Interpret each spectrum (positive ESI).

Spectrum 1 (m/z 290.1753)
- MAIN PEAKS (above 15% of base peak): 290.176 [C17H24NO3+ precursor]
- OTHER PEAKS (below 15%): 169.086 [C9H13O3+]; 272.166 [C17H22NO2+ (H2O lost)]; 109.065 [C7H9O+]; 123.081; 127.076 [C7H11O2+]; 111.044 [C6H7O2+]; 167.108 [C10H15O2+]; 101.060 [C5H9O2+]; 255.123; 113.060 [C6H9O2+]; 139.112 [C9H15O+]; 121.102; 109.102 [C8H13+]; 111.081 [C7H11O+]; 227.127; 191.106; 95.086 [C7H11+]; 241.107; 97.065 [C6H9O+]; 244.134 [C15H18NO2+ (C2H6O lost)]; 273.131; 195.101 [C11H15O3+ (C6H9N lost)]; 149.133 [C11H17+]; 81.071 [C6H9+]; 171.102 [C9H15O3+]; 107.086 [C8H11+]; 125.096 [C8H13O+]; 272.137; 258.114; 163.148 [C12H19+]; 209.117 [C12H17O3+ (C5H7N lost)]; 212.146; 223.170 [C14H23O2+ (C3HNO lost)]; 181.159 [C12H21O+]; 185.118 [C10H17O3+]
-> Composition C17H24NO3+; not identified further. Elutes at 0.7 min.

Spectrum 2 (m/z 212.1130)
- MAIN PEAKS (above 15% of base peak): 85.029 [C4H5O2+]; 127.039 [C6H7O3+ (CH11NO3 lost)]; 145.050 [C6H9O4+ (CH9NO2 lost)]; 91.039 [C3H7O3+]; 97.029 [C5H5O2+]; 163.060 [C6H11O5+ (CH7NO lost)]; 99.045 [C5H7O2+]
- OTHER PEAKS (below 15%): 194.153; 153.066; 89.061 [C4H9O2+]; 195.122; 156.077; 127.086; 159.065 [C7H11O4+ (2 H2O + NH3 lost)]; 152.070; 87.044 [C4H7O2+]; 138.127; 141.139; 84.081; 98.060; 194.116; 107.086; 129.055; 111.044; 124.075; 108.081; 170.061; 167.154; 109.029; 152.116; 184.145; 152.143; 154.096; 180.138; 138.055; 177.075
-> C7H18NO6+; most likely C7H14O6 as [M+NH4]+. No structure assigned. Class: Organooxygen compounds. Elutes at 0.7 min.
Chance of each structure for C7H14O6 [M+NH4]+: Methyl beta-galactoside, COC1OC(CO)C(O)C(O)C1O (0.49); 1-(5-hydroxy-4-methoxy-1,3-dioxan-2-yl)ethane-1,2-diol, COC1OC(C(O)CO)OCC1O (0.11); not listed (0.40)

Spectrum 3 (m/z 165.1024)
- MAIN PEAKS (above 15% of base peak): 165.102 [C9H13N2O+ precursor]; 148.076 [C9H10NO+ (NH3 lost)]
- OTHER PEAKS (below 15%): 123.044; 134.060 [C8H8NO+ (CH5N lost)]; 120.081 [C8H10N+ (CH3NO lost)]; 95.050 [C6H7O+ (C3H6N2 lost)]; 119.049 [C8H7O+ (CH6N2 lost)]; 123.081; 147.046; 119.086; 147.080; 95.086 [C7H11+ (C2H2N2O lost)]; 91.055 [C7H7+ (C2H6N2O lost)]; 137.096; 124.076 [C7H10NO+ (C2H3N lost)]; 107.086 [C8H11+ (CH2N2O lost)]; 79.055 [C6H7+ (C3H6N2O lost)]; 109.102 [C8H13+ (CN2O lost)]; 77.006; 105.070 [C8H9+ (CH4N2O lost)]; 93.070 [C7H9+ (C2H4N2O lost)]; 85.029; 109.065 [C7H9O+ (C2H4N2 lost)]; 106.065 [C7H8N+ (C2H5NO lost)]; 121.101; 81.070 [C6H9+ (C3H4N2O lost)]; 103.055 [C8H7+ (CH6N2O lost)]; 120.044 [C7H6NO+ (C2H7N lost)]; 137.060; 147.117; 147.091 [C9H11N2+ (H2O lost)]; 101.079; 123.091; 110.060 [C6H8NO+ (C3H5N lost)]; 137.106; 107.049
-> Composition C9H13N2O+; not identified further. Elutes at 0.9 min.

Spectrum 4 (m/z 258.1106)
- MAIN PEAKS (above 15% of base peak): 104.107 [C5H14NO+]; 258.110 [C8H21NO6P+ precursor]
- OTHER PEAKS (below 15%): 125.000 [C2H6O4P+]; 86.097 [C5H12N+]; 114.092 [C6H12NO+]; 240.157; 184.074 [C5H15NO4P+ (C3H6O2 lost)]; 103.132
-> Composition C8H21NO6P+; not identified further. Elutes at 0.6 min.

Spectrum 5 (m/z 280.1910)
- MAIN PEAKS (above 15% of base peak): 280.191 [C16H26NO3+ precursor]
- OTHER PEAKS (below 15%): 262.182 [C16H24NO2+ (H2O lost)]; 262.148; 221.019; 147.092; 138.128 [C9H16N+]; 263.102; 104.107 [C5H14NO+]; 178.159 [C12H20N+]; 235.109; 234.112; 248.112; 220.134 [C13H18NO2+ (C3H8O lost)]; 164.144 [C11H18N+]; 82.066 [C5H8N+]; 235.145; 124.076 [C7H10NO+]; 192.102 [C11H14NO2+ (C5H12O lost)]; 222.149 [C13H20NO2+ (C3H6O lost)]; 112.076 [C6H10NO+]; 230.102; 220.097; 93.070 [C7H9+]; 163.087; 138.055 [C7H8NO2+]; 110.061 [C6H8NO+]; 121.101; 165.103; 262.104; 192.138 [C12H18NO+ (C4H8O2 lost)]; 263.139; 133.102; 194.153; 79.055 [C6H7+]; 220.169 [C14H22NO+ (C2H4O2 lost)]; 148.095
-> Composition C16H26NO3+; not identified further. Elutes at 0.7 min.

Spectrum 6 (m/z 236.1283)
- MAIN PEAKS (above 15% of base peak): 236.129 [C13H18NO3+ precursor]
- OTHER PEAKS (below 15%): 218.118 [C13H16NO2+ (H2O lost)]; 126.055 [C6H8NO2+]; 111.045 [C6H7O2+]; 138.055 [C7H8NO2+ (C6H10O lost)]; 204.087; 190.123 [C12H16NO+ (CH2O2 lost)]; 176.107 [C11H14NO+ (C2H4O2 lost)]; 186.076; 219.114; 168.066 [C8H10NO3+ (C5H8 lost)]; 191.119; 154.050 [C7H8NO3+ (C6H10 lost)]; 144.066 [C6H10NO3+ (C7H8 lost)]; 177.103; 218.155; 97.029 [C5H5O2+]; 200.108 [C13H14NO+ (2 H2O lost)]; 137.071; 218.137; 124.076 [C7H10NO+]; 98.061 [C5H8NO+]; 84.045 [C4H6NO+]; 100.076 [C5H10NO+]; 191.081; 110.061 [C6H8NO+]; 178.087 [C10H12NO2+ (C3H6O lost)]; 162.091 [C10H12NO+ (C3H6O2 lost)]; 174.128 [C12H16N+ (CH2O3 lost)]; 136.062; 218.100; 163.087; 140.071 [C7H10NO2+ (C6H8O lost)]; 96.045 [C5H6NO+]; 177.065; 85.065 [C5H9O+]
-> Composition C13H18NO3+; not identified further. Elutes at 1.0 min.

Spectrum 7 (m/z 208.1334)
- MAIN PEAKS (above 15% of base peak): 208.133 [C12H18NO2+ precursor]
- OTHER PEAKS (below 15%): 190.122 [C12H16NO+ (H2O lost)]; 99.045 [C5H7O2+]; 84.960; 190.083; 173.081; 162.091 [C10H12NO+ (C2H6O lost)]; 126.091 [C7H12NO+ (C5H6O lost)]; 190.099 [C12H14O2+•]; 148.076 [C9H10NO+ (C3H8O lost)]; 162.128 [C11H16N+ (CH2O2 lost)]; 111.044 [C6H7O2+ (C6H11N lost)]; 172.112; 113.060 [C6H9O2+ (C6H9N lost)]; 149.071; 176.107 [C11H14NO+ (CH4O lost)]; 81.034 [C5H5O+]; 127.039; 164.106; 143.997; 136.076 [C8H10NO+ (C4H8O lost)]; 148.112 [C10H14N+ (C2H4O2 lost)]; 141.055; 97.029 [C5H5O2+]; 127.076 [C7H11O2+ (C5H7N lost)]; 166.086; 176.082; 180.101; 193.110; 87.044 [C4H7O2+]; 124.076 [C7H10NO+ (C5H8O lost)]; 163.086; 120.081 [C8H10N+ (C4H8O2 lost)]; 134.096 [C9H12N+ (C3H6O2 lost)]; 177.066; 121.076
-> Composition C12H18NO2+; not identified further. Elutes at 1.0 min.

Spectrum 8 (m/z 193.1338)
- MAIN PEAKS (above 15% of base peak): 193.134 [C11H17N2O+ precursor]; 138.092 [C8H12NO+ (C3H5N lost)]
- OTHER PEAKS (below 15%): 122.060 [C7H8NO+ (C4H9N lost)]; 148.112 [C10H14N+ (CH3NO lost)]; 176.107 [C11H14NO+ (NH3 lost)]; 175.087; 119.086 [C9H11+ (C2H6N2O lost)]; 147.117; 146.060; 147.047; 133.101; 105.070 [C8H9+ (C3H8N2O lost)]; 152.107 [C9H14NO+ (C2H3N lost)]; 107.086 [C8H11+ (C3H6N2O lost)]; 147.080 [C10H11O+ (CH6N2 lost)]; 135.081 [C9H11O+ (C2H6N2 lost)]; 176.070; 151.112 [C10H15O+ (CH2N2 lost)]; 148.075 [C9H10NO+ (C2H7N lost)]; 84.058; 95.086 [C7H11+ (C4H6N2O lost)]; 123.081; 109.102 [C8H13+ (C3H4N2O lost)]; 109.065 [C7H9O+ (C4H8N2 lost)]; 175.112; 175.074; 151.076; 131.070; 151.087 [C8H11N2O+ (C3H6 lost)]; 81.070 [C6H9+]; 137.060; 175.147; 136.076 [C8H10NO+ (C3H7N lost)]; 93.070 [C7H9+]; 96.081 [C6H10N+ (C5H7NO lost)]; 91.055 [C7H7+]
-> Composition C11H17N2O+; not identified further. Elutes at 0.9 min.

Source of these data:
Source given for the study: environmental samples
Acquired on: Q Exactive
Sample metadata: material: seawater dissolved organic matter; extract: solid-phase extraction, PPL cartridge; setting: California Current Ecosystem, open ocean
Dataset: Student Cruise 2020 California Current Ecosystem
Tags: DOM, Ocean, CCE
MassIVE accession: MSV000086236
